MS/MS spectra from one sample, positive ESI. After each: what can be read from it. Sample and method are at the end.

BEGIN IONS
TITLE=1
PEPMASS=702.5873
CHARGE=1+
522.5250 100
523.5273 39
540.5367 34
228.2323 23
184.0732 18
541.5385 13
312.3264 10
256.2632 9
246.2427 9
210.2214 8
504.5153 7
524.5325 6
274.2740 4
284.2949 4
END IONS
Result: Likely formula C40H79NO8 ([M+H]+, ion C40H80NO8+). Class: Sphingolipids. Confidence 0.99. Elutes at 642 s.
Assigned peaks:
- m/z 210.2214 C14H28N+
- m/z 228.2323 C14H30NO+
- m/z 246.2427 C14H32NO2+
- m/z 256.2632 C16H34NO+
- m/z 274.2740 C16H36NO2+
- m/z 284.2949 C18H38NO+
- m/z 312.3264 C20H42NO+
- m/z 504.5153 C34H66NO+
- m/z 522.5250 C34H68NO2+
- m/z 540.5367 C34H70NO3+

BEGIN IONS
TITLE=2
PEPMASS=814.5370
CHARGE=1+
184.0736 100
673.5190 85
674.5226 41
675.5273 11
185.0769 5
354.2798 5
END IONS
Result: Ion formula C47H77NO8P+; adduct and structure open. Class: Glycerophospholipids. Confidence 0.99. Elutes at 629 s.
Assigned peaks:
- m/z 354.2798 C24H36NO+

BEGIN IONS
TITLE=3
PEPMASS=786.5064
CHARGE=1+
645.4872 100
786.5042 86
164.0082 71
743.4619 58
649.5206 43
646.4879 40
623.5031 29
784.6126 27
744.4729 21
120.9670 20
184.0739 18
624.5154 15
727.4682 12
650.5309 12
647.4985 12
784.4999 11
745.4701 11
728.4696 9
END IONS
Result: Ion formula C43H74NNaO8P+; adduct and structure open. Class: Glycerophospholipids. Confidence 0.98. Elutes at 779 s.
Assigned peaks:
- m/z 164.0082 C2H8NNaO4P+
- m/z 650.5309 C39H73NO4P+
- m/z 727.4682 C41H69NaO7P+
- m/z 743.4619 C41H69NaO8P+
- m/z 744.4729 C41H70NaO8P+•
- m/z 786.5042 precursor

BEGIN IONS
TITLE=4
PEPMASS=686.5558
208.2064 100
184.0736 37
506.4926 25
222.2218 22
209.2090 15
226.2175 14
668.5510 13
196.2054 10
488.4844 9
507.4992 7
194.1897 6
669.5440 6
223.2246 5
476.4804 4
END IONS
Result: Unknown. Elutes at 613 s.

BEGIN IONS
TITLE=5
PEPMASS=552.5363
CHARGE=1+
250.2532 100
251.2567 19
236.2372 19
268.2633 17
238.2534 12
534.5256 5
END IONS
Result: Likely formula C35H69NO3 ([M+H]+, ion C35H70NO3+). Class: Sphingolipids. Confidence 0.96. Elutes at 699 s.
Assigned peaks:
- m/z 236.2372 C16H30N+
- m/z 238.2534 C16H32N+
- m/z 250.2532 C17H32N+
- m/z 268.2633 C17H34NO+
- m/z 534.5256 C35H68NO2+

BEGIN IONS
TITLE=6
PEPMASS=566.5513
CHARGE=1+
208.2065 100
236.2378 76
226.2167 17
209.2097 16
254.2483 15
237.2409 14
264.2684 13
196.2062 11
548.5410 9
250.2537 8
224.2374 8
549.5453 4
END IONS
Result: Likely formula C36H71NO3 ([M+H]+, ion C36H72NO3+). Class: Sphingolipids. Confidence 0.99. Elutes at 727 s.
Assigned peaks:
- m/z 196.2062 C13H26N+
- m/z 208.2065 C14H26N+
- m/z 224.2374 C15H30N+
- m/z 226.2167 C14H28NO+
- m/z 236.2378 C16H30N+
- m/z 250.2537 C17H32N+
- m/z 254.2483 C16H32NO+
- m/z 264.2684 C18H34N+
- m/z 548.5410 C36H70NO2+

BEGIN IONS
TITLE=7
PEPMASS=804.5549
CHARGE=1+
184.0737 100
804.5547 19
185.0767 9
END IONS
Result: Lipid: PC 38:7 (C46H78NO8P, [M+H]+). Elutes at 619 s.

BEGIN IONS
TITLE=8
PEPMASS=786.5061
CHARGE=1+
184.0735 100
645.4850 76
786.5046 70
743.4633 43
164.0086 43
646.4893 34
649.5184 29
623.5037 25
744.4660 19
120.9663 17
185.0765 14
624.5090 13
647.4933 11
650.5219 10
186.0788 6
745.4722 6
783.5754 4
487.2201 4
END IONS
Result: Ion formula C43H74NNaO8P+; adduct and structure open. Confidence 0.98. Elutes at 670 s.
Assigned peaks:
- m/z 164.0086 C2H8NNaO4P+
- m/z 649.5184 C41H70NaO4+
- m/z 743.4633 C41H69NaO8P+
- m/z 786.5046 precursor

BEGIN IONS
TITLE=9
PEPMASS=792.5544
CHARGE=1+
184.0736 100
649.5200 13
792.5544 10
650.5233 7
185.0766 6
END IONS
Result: Ion formula C45H79NO8P+; adduct and structure open. Class: Glycerophospholipids. Confidence 0.96. Elutes at 791 s.

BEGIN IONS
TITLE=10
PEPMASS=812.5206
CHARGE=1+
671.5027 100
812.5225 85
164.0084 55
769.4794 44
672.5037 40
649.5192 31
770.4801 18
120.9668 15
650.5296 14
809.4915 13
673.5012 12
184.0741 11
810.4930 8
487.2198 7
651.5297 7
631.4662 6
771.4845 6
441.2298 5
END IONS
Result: Ion formula C45H76NNaO8P+; adduct and structure open. Class: Glycerophospholipids. Confidence 0.94. Elutes at 714 s.
Assigned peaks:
- m/z 164.0084 C2H8NNaO4P+
- m/z 769.4794 C43H71NaO8P+
- m/z 812.5225 precursor

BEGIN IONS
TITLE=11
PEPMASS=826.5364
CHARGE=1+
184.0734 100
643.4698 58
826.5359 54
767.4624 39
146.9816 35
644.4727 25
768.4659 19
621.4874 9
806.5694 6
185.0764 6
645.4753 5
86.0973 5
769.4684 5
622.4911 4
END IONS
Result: Ion formula C46H78NNaO8P+; adduct and structure open. Class: Glycerophospholipids. This ion alone may not settle the call. Confidence 0.98. Elutes at 620 s.
Assigned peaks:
- m/z 86.0973 C5H12N+
- m/z 146.9816 C2H5NaO4P+
- m/z 767.4624 C43H69NaO8P+
- m/z 826.5359 precursor

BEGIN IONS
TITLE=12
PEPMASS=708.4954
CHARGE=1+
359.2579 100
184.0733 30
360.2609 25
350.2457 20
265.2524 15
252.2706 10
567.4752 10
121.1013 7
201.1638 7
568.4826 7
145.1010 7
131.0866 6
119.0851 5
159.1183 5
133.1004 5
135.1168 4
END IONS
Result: Ion formula C40H71NO7P+; adduct and structure open. Confidence 0.99. Elutes at 618 s.
Assigned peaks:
- m/z 119.0851 C9H11+
- m/z 121.1013 C9H13+
- m/z 131.0866 C10H11+
- m/z 135.1168 C10H15+
- m/z 145.1010 C11H13+
- m/z 201.1638 C15H21+
- m/z 265.2524 C18H33O+
- m/z 350.2457 C17H37NO4P+
- m/z 359.2579 C23H35O3+

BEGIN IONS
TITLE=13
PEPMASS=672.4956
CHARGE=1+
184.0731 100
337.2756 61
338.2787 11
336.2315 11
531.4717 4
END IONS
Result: Ion formula C37H71NO7P+; adduct and structure open. Class: Glycerophospholipids. Confidence 0.96. Elutes at 675 s.
Assigned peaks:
- m/z 336.2315 C16H35NO4P+
- m/z 337.2756 C21H37O3+

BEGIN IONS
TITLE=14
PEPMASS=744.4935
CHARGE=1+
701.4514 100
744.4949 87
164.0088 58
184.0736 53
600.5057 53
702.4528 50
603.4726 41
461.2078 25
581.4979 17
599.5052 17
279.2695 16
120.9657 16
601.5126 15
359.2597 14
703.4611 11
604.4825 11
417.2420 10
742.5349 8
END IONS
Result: Ion formula C41H72NNaO7P+; adduct and structure open. Class: Glycerophospholipids. Confidence 0.98. Elutes at 672 s.
Assigned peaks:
- m/z 164.0088 C2H8NNaO4P+
- m/z 279.2695 C19H35O+
- m/z 359.2597 C23H35O3+
- m/z 417.2420 C21H38O6P+
- m/z 461.2078 C23H35NaO6P+
- m/z 599.5052 C39H67O4+
- m/z 604.4825 C35H68NNaO3P+
- m/z 701.4514 C39H67NaO7P+
- m/z 744.4949 precursor

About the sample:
Source given for the study: food metagenome
Instrument: maXis
Study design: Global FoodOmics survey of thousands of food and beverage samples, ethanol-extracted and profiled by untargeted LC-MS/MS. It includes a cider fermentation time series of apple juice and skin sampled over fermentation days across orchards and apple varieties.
Material: food
Extract: ethanol-water
Method: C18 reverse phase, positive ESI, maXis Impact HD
Project: GFOP - Food - Plate1-26;28
MassIVE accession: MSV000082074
